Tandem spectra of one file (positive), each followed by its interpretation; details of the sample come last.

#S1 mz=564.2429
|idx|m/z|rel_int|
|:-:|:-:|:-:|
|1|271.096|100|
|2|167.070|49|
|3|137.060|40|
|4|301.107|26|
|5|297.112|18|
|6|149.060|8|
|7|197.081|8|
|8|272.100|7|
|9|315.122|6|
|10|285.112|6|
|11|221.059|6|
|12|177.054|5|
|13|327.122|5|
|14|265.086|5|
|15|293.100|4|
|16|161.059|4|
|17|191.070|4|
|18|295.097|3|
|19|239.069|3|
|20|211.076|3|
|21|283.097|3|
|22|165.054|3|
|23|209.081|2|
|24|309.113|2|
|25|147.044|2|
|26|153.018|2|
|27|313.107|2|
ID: C28H38NO11+; most likely C28H34O11 as [M+NH4]+. No structure assigned. Estimated probability 0.98. RT 462 s.
Peak formulas, by exact mass: 137.060: C8H9O2+ | 149.060: C9H9O2+ | 161.059: C10H9O2+ | 167.070: C9H11O3+ | 177.054: C10H9O3+ | 197.081: C10H13O4+ | 221.059: C15H9O2+ | 265.086: C17H13O3+ | 271.096: C16H15O4+ | 285.112: C17H17O4+ | 297.112: C18H17O4+ | 301.107: C17H17O5+ | 315.122: C18H19O5+ | 327.122: C19H19O5+

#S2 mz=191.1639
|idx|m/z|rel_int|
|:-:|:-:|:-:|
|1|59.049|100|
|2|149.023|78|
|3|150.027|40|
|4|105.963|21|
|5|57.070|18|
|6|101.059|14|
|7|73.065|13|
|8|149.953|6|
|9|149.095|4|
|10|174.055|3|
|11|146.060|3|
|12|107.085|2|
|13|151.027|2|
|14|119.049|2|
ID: C10H23O3+; most likely C10H22O3 as [M+H]+. No structure assigned. Estimated probability 0.90. RT 455 s.
Peak formulas, by exact mass: 57.070: C4H9+ | 59.049: C3H7O+ | 73.065: C4H9O+ | 101.059: C5H9O2+
Candidates for C10H22O3 [M+H]+, with the chance of each: 1-(1-butoxypropan-2-yloxy)propan-2-ol, CCCCOCC(C)OCC(C)O 20% | 2-(2-butoxypropoxy)propan-1-ol, CCCCOC(C)COC(C)CO 4% | other 76%

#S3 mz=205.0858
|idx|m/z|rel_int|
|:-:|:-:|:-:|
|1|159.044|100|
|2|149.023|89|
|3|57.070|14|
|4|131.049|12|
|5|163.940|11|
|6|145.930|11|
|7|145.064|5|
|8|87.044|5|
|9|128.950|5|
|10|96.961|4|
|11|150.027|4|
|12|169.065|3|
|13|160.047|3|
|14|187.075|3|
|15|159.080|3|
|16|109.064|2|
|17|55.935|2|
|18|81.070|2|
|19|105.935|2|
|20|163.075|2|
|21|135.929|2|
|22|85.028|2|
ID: The ion is C12H13O3+. Estimated probability 0.98. RT 453 s.
Peak formulas, by exact mass: 57.070: C4H9+ | 87.044: C4H7O2+ | 131.049: C9H7O+ | 145.064: C10H9O+ | 149.023: C8H5O3+ | 159.044: C10H7O2+

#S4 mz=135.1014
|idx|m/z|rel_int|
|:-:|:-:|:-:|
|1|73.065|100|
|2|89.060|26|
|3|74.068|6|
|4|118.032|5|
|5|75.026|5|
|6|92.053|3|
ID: The ion is C6H15O3+. Estimated probability 1.00. RT 458 s.
Peak formulas, by exact mass: 73.065: C4H9O+ | 89.060: C4H9O2+

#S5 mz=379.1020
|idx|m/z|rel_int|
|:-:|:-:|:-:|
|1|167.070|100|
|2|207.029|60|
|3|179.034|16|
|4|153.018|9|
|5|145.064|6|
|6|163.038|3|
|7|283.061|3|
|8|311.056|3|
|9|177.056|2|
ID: C18H19O9+; most likely C18H18O9 as [M+H]+. No structure assigned. Estimated probability 0.99. RT 457 s.
Peak formulas, by exact mass: 145.064: C10H9O+ | 153.018: C7H5O4+ | 167.070: C9H11O3+ | 179.034: C9H7O4+ | 207.029: C10H7O5+

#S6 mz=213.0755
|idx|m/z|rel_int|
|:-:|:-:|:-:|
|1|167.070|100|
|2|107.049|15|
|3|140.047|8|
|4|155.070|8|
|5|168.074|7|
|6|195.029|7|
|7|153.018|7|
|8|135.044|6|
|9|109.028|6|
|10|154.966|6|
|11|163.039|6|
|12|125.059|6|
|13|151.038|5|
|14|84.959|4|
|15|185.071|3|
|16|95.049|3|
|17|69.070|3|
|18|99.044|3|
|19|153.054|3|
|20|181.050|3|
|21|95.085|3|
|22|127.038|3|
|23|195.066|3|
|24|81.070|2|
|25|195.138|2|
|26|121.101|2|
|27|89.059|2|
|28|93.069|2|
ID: C10H13O5+; most likely C10H12O5 as [M+H]+. No structure assigned. Estimated probability 0.97. RT 454 s.
Peak formulas, by exact mass: 107.049: C7H7O+ | 109.028: C6H5O2+ | 125.059: C7H9O2+ | 135.044: C8H7O2+ | 151.038: C8H7O3+ | 153.018: C7H5O4+ | 155.070: C8H11O3+ | 163.039: C9H7O3+ | 167.070: C9H11O3+
Candidates for C10H12O5 [M+H]+, with the chance of each: Danielone, COc1cc(C(=O)CO)cc(OC)c1O 11% | other 89%

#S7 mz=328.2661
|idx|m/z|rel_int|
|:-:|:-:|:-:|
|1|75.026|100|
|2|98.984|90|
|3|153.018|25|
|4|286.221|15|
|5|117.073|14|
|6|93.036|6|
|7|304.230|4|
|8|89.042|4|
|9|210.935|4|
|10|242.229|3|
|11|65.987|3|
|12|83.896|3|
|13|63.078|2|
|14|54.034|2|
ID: Unassigned. RT 453 s.

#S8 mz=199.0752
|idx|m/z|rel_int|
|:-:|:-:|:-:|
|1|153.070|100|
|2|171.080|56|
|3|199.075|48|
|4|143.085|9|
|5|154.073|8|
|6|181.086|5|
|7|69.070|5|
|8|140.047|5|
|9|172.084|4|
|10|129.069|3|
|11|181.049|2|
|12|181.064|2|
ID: The ion is C13H11O2+. Estimated probability 1.00. RT 453 s.
Peak formulas, by exact mass: 143.085: C11H11+ | 153.070: C12H9+ | 171.080: C12H11O+ | 199.075: precursor

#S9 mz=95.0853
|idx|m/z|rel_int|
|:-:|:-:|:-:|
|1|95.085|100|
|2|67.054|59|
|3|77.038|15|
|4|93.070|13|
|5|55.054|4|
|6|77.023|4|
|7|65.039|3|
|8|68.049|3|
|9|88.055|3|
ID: The ion is C7H11+. Estimated probability 1.00. RT 460 s.
Peak formulas, by exact mass: 55.054: C4H7+ | 65.039: C5H5+ | 67.054: C5H7+ | 95.085: precursor

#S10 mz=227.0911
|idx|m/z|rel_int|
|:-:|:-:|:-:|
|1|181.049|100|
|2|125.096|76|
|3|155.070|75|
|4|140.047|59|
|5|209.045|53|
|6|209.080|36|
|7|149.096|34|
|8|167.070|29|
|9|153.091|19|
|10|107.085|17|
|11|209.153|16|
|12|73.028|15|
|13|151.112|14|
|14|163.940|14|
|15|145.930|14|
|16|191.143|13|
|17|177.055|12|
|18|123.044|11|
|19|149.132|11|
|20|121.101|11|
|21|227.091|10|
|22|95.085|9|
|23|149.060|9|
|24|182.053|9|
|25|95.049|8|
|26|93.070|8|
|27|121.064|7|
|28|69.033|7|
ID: C11H15O5+; most likely C11H14O5 as [M+H]+. No structure assigned. Estimated probability 0.90. RT 454 s.
Peak formulas, by exact mass: 69.033: C4H5O+ | 73.028: C3H5O2+ | 93.070: C7H9+ | 95.049: C6H7O+ | 95.085: C7H11+ | 107.085: C8H11+ | 121.064: C8H9O+ | 121.101: C9H13+ | 123.044: C7H7O2+ | 125.096: C8H13O+ | 140.047: C7H8O3+• | 149.060: C9H9O2+ | 149.096: C10H13O+ | 153.091: C9H13O2+ | 155.070: C8H11O3+ | 167.070: C9H11O3+ | 177.055: C10H9O3+ | 181.049: C9H9O4+ | 209.080: C11H13O4+ | 227.091: precursor
Candidates for C11H14O5 [M+H]+, with the chance of each: COc1cc(C(=O)CCO)cc(OC)c1O 40% | other 60%

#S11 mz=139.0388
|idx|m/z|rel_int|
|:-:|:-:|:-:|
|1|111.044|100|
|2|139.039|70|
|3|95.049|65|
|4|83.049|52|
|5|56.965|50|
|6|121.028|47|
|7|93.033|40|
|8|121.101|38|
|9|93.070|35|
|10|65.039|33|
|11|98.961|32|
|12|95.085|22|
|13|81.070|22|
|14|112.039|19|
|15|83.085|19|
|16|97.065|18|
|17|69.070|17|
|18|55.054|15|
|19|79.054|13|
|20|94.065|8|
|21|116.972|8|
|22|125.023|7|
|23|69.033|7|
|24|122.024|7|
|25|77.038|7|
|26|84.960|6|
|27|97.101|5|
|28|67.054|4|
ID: The ion is C7H7O3+. Estimated probability 1.00. RT 453 s.
Peak formulas, by exact mass: 55.054: C4H7+ | 65.039: C5H5+ | 69.033: C4H5O+ | 77.038: C6H5+ | 83.049: C5H7O+ | 93.033: C6H5O+ | 95.049: C6H7O+ | 111.044: C6H7O2+ | 121.028: C7H5O2+ | 125.023: C6H5O3+ | 139.039: precursor

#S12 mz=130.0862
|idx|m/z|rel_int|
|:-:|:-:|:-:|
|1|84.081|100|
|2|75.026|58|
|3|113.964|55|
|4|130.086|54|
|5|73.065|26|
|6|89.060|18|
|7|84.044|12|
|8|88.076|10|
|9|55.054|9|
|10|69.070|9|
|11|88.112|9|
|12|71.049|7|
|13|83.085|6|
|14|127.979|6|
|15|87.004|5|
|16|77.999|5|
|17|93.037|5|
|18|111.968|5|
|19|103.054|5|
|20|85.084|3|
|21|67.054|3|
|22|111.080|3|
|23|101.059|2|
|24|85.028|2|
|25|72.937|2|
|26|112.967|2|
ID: C6H12NO2+; most likely C6H11NO2 as [M+H]+. No structure assigned. Estimated probability 0.96. RT 456 s.
Peak formulas, by exact mass: 55.054: C4H7+ | 69.070: C5H9+ | 71.049: C4H7O+ | 73.065: C4H9O+ | 84.044: C4H6NO+ | 84.081: C5H10N+ | 88.076: C4H10NO+ | 89.060: C4H9O2+ | 130.086: precursor
Candidates for C6H11NO2 [M+H]+, with the chance of each: Pipecolic acid, O=C(O)C1CCCCN1 11% | cycloleucine, NC1(C(=O)O)CCCC1 4% | other 85%

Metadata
Listed for the study as a whole: Aspergillaceae sp., Meruliaceae sp.
MS platform: Q Exactive Plus
Material: unwetted wood shavings
Extract: 50/50 methanol/water
Project: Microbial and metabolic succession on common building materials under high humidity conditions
